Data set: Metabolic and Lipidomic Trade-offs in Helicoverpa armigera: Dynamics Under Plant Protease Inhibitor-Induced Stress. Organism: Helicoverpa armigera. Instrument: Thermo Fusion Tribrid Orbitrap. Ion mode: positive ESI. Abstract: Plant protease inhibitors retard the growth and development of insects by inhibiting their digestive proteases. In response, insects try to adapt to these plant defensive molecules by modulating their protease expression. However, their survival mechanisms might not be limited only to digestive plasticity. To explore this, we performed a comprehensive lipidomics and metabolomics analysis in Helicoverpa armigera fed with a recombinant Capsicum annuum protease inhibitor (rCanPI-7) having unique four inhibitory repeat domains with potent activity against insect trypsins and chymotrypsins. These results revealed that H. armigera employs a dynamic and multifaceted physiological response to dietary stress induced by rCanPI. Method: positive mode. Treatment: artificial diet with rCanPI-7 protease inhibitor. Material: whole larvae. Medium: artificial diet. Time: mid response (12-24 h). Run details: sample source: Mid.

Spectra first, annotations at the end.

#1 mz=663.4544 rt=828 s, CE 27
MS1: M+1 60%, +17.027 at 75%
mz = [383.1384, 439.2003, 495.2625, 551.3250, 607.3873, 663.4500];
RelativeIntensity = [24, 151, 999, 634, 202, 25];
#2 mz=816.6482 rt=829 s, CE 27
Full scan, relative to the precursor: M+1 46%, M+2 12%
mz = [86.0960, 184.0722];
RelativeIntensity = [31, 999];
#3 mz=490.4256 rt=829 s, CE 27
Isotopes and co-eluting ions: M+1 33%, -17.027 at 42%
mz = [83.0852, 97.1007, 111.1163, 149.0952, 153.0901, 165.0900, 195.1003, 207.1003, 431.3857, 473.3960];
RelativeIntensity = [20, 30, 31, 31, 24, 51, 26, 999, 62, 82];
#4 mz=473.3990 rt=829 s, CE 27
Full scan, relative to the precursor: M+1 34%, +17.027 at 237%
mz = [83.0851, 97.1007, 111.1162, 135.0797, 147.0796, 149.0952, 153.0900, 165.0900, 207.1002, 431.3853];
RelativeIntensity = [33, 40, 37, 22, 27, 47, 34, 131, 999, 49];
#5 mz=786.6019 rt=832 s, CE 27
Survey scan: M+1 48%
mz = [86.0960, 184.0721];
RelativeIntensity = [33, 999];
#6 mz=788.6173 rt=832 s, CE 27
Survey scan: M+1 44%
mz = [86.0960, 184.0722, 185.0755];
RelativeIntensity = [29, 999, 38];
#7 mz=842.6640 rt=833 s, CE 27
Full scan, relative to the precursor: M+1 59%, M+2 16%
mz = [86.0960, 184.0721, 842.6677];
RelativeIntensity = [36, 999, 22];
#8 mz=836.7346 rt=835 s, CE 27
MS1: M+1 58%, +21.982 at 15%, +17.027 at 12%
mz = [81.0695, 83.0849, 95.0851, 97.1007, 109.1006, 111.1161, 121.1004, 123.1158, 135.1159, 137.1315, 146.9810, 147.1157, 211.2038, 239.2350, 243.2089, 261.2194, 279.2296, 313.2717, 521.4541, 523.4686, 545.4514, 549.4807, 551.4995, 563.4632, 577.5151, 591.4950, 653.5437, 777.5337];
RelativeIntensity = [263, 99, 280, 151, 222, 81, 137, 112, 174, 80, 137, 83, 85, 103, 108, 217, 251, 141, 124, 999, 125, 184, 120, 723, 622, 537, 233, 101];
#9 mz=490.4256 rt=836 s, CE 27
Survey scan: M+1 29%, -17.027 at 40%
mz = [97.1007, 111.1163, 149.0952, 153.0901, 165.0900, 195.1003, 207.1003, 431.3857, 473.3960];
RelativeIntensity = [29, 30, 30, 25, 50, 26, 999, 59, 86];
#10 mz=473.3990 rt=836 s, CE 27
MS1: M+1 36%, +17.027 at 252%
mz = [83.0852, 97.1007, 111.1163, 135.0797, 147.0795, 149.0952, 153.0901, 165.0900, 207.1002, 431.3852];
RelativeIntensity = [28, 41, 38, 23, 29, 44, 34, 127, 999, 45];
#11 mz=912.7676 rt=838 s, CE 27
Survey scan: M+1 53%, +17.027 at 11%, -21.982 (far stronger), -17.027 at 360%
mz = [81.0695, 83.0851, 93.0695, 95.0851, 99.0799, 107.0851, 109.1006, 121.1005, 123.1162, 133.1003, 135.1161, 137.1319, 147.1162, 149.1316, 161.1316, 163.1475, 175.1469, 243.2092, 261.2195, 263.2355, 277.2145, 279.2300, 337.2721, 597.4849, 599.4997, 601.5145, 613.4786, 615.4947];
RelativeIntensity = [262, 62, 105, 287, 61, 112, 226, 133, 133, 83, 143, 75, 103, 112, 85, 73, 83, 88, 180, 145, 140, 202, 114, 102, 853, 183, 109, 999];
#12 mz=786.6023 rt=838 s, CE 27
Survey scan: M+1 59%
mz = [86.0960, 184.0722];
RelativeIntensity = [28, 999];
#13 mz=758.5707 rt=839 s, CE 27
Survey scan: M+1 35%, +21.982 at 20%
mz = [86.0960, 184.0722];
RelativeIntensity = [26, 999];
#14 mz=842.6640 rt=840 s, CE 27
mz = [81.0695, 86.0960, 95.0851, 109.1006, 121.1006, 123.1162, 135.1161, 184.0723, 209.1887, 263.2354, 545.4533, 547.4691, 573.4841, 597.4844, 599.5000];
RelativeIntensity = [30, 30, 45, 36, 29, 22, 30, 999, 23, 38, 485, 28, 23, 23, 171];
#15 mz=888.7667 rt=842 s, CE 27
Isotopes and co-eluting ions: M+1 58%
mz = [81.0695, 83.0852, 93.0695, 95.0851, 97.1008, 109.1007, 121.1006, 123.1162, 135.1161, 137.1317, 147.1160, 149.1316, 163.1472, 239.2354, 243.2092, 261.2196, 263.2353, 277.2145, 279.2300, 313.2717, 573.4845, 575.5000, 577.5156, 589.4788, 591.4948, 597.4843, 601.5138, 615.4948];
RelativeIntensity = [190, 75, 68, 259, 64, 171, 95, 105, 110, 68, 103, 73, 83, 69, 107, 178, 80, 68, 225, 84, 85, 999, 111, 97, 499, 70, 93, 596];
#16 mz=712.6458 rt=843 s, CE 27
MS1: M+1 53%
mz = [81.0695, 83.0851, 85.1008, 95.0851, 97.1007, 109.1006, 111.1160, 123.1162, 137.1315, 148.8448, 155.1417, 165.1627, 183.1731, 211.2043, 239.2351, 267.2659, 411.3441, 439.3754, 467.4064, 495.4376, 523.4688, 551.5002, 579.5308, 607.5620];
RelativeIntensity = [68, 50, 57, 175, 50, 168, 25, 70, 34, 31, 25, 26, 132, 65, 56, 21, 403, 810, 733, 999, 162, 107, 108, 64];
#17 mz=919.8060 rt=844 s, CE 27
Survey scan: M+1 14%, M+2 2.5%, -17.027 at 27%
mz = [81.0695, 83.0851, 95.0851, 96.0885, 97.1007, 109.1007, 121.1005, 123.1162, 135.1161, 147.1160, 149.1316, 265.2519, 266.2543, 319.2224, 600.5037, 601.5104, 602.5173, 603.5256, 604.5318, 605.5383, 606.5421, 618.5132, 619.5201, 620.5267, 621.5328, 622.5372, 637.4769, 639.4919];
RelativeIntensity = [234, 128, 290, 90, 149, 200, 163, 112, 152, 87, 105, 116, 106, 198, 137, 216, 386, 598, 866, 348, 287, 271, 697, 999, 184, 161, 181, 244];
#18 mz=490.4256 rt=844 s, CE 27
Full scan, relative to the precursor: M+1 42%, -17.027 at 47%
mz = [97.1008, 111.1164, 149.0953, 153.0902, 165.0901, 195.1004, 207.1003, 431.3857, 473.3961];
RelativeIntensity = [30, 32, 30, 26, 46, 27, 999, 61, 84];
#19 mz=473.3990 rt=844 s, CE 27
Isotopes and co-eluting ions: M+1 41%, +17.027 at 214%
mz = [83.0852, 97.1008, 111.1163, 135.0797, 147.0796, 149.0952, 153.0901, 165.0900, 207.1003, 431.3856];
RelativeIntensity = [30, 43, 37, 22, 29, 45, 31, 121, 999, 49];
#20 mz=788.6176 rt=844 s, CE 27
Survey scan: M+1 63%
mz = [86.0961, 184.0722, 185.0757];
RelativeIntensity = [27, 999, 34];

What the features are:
1 (663.4544): Neutral formula C42H63O4P ([M+H]+); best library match Tris(2,4-di-tert-butylphenyl)phosphate, SMILES CC(C)(C)c1ccc(OP(=O)(Oc2ccc(C(C)(C)C)cc2C(C)(C)C)Oc2ccc(C(C)(C)C)cc2C(C)(C)C)c(C(C)(C)C)c1. Compound class: Organic phosphoric acids and derivatives.
Peak formulas, by exact mass: 383.1384 C22H24O4P+; 439.2003 C26H32O4P+; 495.2625 C30H40O4P+; 551.3250 C34H48O4P+; 607.3873 C38H56O4P+ (C4H8 lost); 663.4500 C42H64O4P+ precursor
2 (816.6482): Likely formula C46H90NO8P ([M+H]+, ion C46H91NO8P+).
Peak formulas, by exact mass: 184.0722 C5H15NO4P+
3 (490.4256): Level 3: C31H52O3 | [M+NH4]+ | alpha-TOCHOPHERYL ACETATE or isomer | CC(=O)Oc1c(C)c(C)c2c(c1C)CCC(C)(CCCC(C)CCCC(C)CCCC(C)C)O2 The spectrum does not place double bonds or branches. Class: Lipids and lipid-like molecules > Prenol lipids.
Peak formulas, by exact mass: 83.0852 C6H11+; 97.1007 C7H13+; 111.1163 C8H15+; 149.0952 C10H13O+; 153.0901 C9H13O2+; 165.0900 C10H13O2+; 195.1003 C11H15O3+; 207.1003 C12H15O3+; 431.3857 C29H51O2+ (C2H5NO lost)
4 (473.3990): [M+H]+, C31H52O3, CC(=O)Oc1c(C)c(C)c2c(c1C)CCC(C)(CCCC(C)CCCC(C)CCCC(C)C)O2, alpha-TOCHOPHERYL ACETATE [level 2] The spectrum does not place double bonds or branches. Compound class: Lipids and lipid-like molecules > Prenol lipids.
Peak formulas, by exact mass: 83.0851 C6H11+; 97.1007 C7H13+; 111.1162 C8H15+; 147.0796 C10H11O+; 149.0952 C10H13O+; 153.0900 C9H13O2+; 165.0900 C10H13O2+; 207.1002 C12H15O3+; 431.3853 C29H51O2+ (C2H2O lost)
5 (786.6019): The ion is C44H85NO8P+. Likely class: Glycerophospholipids.
Peak formulas, by exact mass: 184.0721 C5H15NO4P+
6 (788.6173): Level 3: PC 36:1 | C44H86NO8P | [M+H]+.
Peak formulas, by exact mass: 184.0722 C5H15NO4P+
7 (842.6640): Likely formula C48H92NO8P ([M+H]+, ion C48H93NO8P+). Likely class: Glycerophospholipids.
Peak formulas, by exact mass: 184.0721 C5H15NO4P+; 842.6677 C48H93NO8P+ precursor
8 (836.7346): The ion is C51H98NO7+. Likely class: Glycerolipids.
Peak formulas, by exact mass: 81.0695 C6H9+; 83.0849 C6H11+; 95.0851 C7H11+; 97.1007 C7H13+; 109.1006 C8H13+; 111.1161 C8H15+; 121.1004 C9H13+; 123.1158 C9H15+; 135.1159 C10H15+; 137.1315 C10H17+; 147.1157 C11H15+; 211.2038 C14H27O+; 239.2350 C16H31O+; 243.2089 C18H27+; 261.2194 C18H29O+; 279.2296 C18H31O2+; 313.2717 C19H37O3+; 521.4541 C33H61O4+; 523.4686 C33H63O4+; 549.4807 C35H65O4+; 551.4995 C35H67O4+; 563.4632 C35H63O5+; 577.5151 C37H69O4+; 591.4950 C37H67O5+
9 (490.4256): Tentative: alpha-TOCHOPHERYL ACETATE (C31H52O3, [M+NH4]+), CC(=O)Oc1c(C)c(C)c2c(c1C)CCC(C)(CCCC(C)CCCC(C)CCCC(C)C)O2, or a close isomer. Chain, branch and double-bond positions are not determined.
Peak formulas, by exact mass: 97.1007 C7H13+; 111.1163 C8H15+; 149.0952 C10H13O+; 153.0901 C9H13O2+; 165.0900 C10H13O2+; 195.1003 C11H15O3+; 207.1003 C12H15O3+; 431.3857 C29H51O2+ (C2H5NO lost)
10 (473.3990): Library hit: alpha-TOCHOPHERYL ACETATE; C31H52O3; [M+H]+; CC(=O)Oc1c(C)c(C)c2c(c1C)CCC(C)(CCCC(C)CCCC(C)CCCC(C)C)O2. Branching and double-bond position are not determined by this spectrum.
Peak formulas, by exact mass: 83.0852 C6H11+; 97.1007 C7H13+; 111.1163 C8H15+; 147.0795 C10H11O+; 149.0952 C10H13O+; 153.0901 C9H13O2+; 165.0900 C10H13O2+; 207.1002 C12H15O3+; 431.3852 C29H51O2+ (C2H2O lost)
11 (912.7676): The ion is C55H103NNaO7+. This ion alone may not settle the call.
Peak formulas, by exact mass: 81.0695 C6H9+; 83.0851 C6H11+; 93.0695 C7H9+; 95.0851 C7H11+; 99.0799 C6H11O+; 107.0851 C8H11+; 109.1006 C8H13+; 121.1005 C9H13+; 123.1162 C9H15+; 133.1003 C10H13+; 135.1161 C10H15+; 137.1319 C10H17+; 147.1162 C11H15+; 149.1316 C11H17+; 161.1316 C12H17+; 163.1475 C12H19+; 175.1469 C13H19+; 597.4849 C37H66NaO4+; 613.4786 C37H66NaO5+
12 (786.6023): The ion is C44H85NO8P+. Likely class: Glycerophospholipids.
Peak formulas, by exact mass: 184.0722 C5H15NO4P+
13 (758.5707): [M+H]+ of PC 34:2, C42H80NO8P.
Peak formulas, by exact mass: 184.0722 C5H15NO4P+
14 (842.6640): Likely formula C48H92NO8P ([M+H]+, ion C48H93NO8P+). Likely class: Glycerophospholipids.
Peak formulas, by exact mass: 95.0851 C7H11+; 184.0723 C5H15NO4P+; 545.4533 C35H61O4+
15 (888.7667): Best ion formula, uncertain: C55H102NO7+.
Peak formulas, by exact mass: 81.0695 C6H9+; 83.0852 C6H11+; 93.0695 C7H9+; 95.0851 C7H11+; 97.1008 C7H13+; 109.1007 C8H13+; 121.1006 C9H13+; 123.1162 C9H15+; 135.1161 C10H15+; 137.1317 C10H17+; 147.1160 C11H15+; 149.1316 C11H17+; 163.1472 C12H19+; 239.2354 C16H31O+; 243.2092 C18H27+; 261.2196 C18H29O+; 263.2353 C18H31O+; 277.2145 C18H29O2+; 279.2300 C18H31O2+; 313.2717 C19H37O3+; 573.4845 C37H65O4+; 575.5000 C37H67O4+; 577.5156 C37H69O4+; 589.4788 C37H65O5+; 591.4948 C37H67O5+; 601.5138 C39H69O4+; 615.4948 C39H67O5+
16 (712.6458): triacylglycerol; TG 40:0; C43H82O6; [M+NH4]+.
Peak formulas, by exact mass: 81.0695 C6H9+; 83.0851 C6H11+; 85.1008 C6H13+; 95.0851 C7H11+; 97.1007 C7H13+; 109.1006 C8H13+; 123.1162 C9H15+; 183.1731 C12H23O+; 211.2043 C14H27O+; 239.2351 C16H31O+; 411.3441 C25H47O4+; 439.3754 C27H51O4+; 467.4064 C29H55O4+; 495.4376 C31H59O4+; 523.4688 C33H63O4+; 551.5002 C35H67O4+; 579.5308 C37H71O4+; 607.5620 C39H75O4+
17 (919.8060): The ion is C56H107N2O7+. This ion alone may not settle the call.
Peak formulas, by exact mass: 81.0695 C6H9+; 83.0851 C6H11+; 95.0851 C7H11+; 97.1007 C7H13+; 109.1007 C8H13+; 121.1005 C9H13+; 123.1162 C9H15+; 135.1161 C10H15+; 147.1160 C11H15+; 149.1316 C11H17+; 265.2519 C18H33O+; 603.5256 C34H71N2O6+; 604.5318 C38H70NO4+; 605.5383 C34H73N2O6+; 606.5421 C38H72NO4+; 619.5201 C34H71N2O7+; 620.5267 C38H70NO5+; 622.5372 C38H72NO5+; 637.4769 C36H65N2O7+; 639.4919 C36H67N2O7+
18 (490.4256): C31H52O3, [M+NH4]+: alpha-TOCHOPHERYL ACETATE or an isomer (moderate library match). CC(=O)Oc1c(C)c(C)c2c(c1C)CCC(C)(CCCC(C)CCCC(C)CCCC(C)C)O2 Chain isomers are possible.
Peak formulas, by exact mass: 97.1008 C7H13+; 111.1164 C8H15+; 149.0953 C10H13O+; 153.0902 C9H13O2+; 165.0901 C10H13O2+; 195.1004 C11H15O3+; 207.1003 C12H15O3+; 431.3857 C29H51O2+ (C2H5NO lost)
19 (473.3990): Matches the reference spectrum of alpha-TOCHOPHERYL ACETATE. Formula C31H52O3, ion [M+H]+, structure CC(=O)Oc1c(C)c(C)c2c(c1C)CCC(C)(CCCC(C)CCCC(C)CCCC(C)C)O2. Branching and double-bond position are not determined by this spectrum. Belongs to Lipids and lipid-like molecules > Prenol lipids.
Peak formulas, by exact mass: 83.0852 C6H11+; 97.1008 C7H13+; 111.1163 C8H15+; 147.0796 C10H11O+; 149.0952 C10H13O+; 153.0901 C9H13O2+; 165.0900 C10H13O2+; 207.1003 C12H15O3+; 431.3856 C29H51O2+ (C2H2O lost)
20 (788.6176): Likely formula C44H86NO8P ([M+H]+, ion C44H87NO8P+).
Peak formulas, by exact mass: 184.0722 C5H15NO4P+
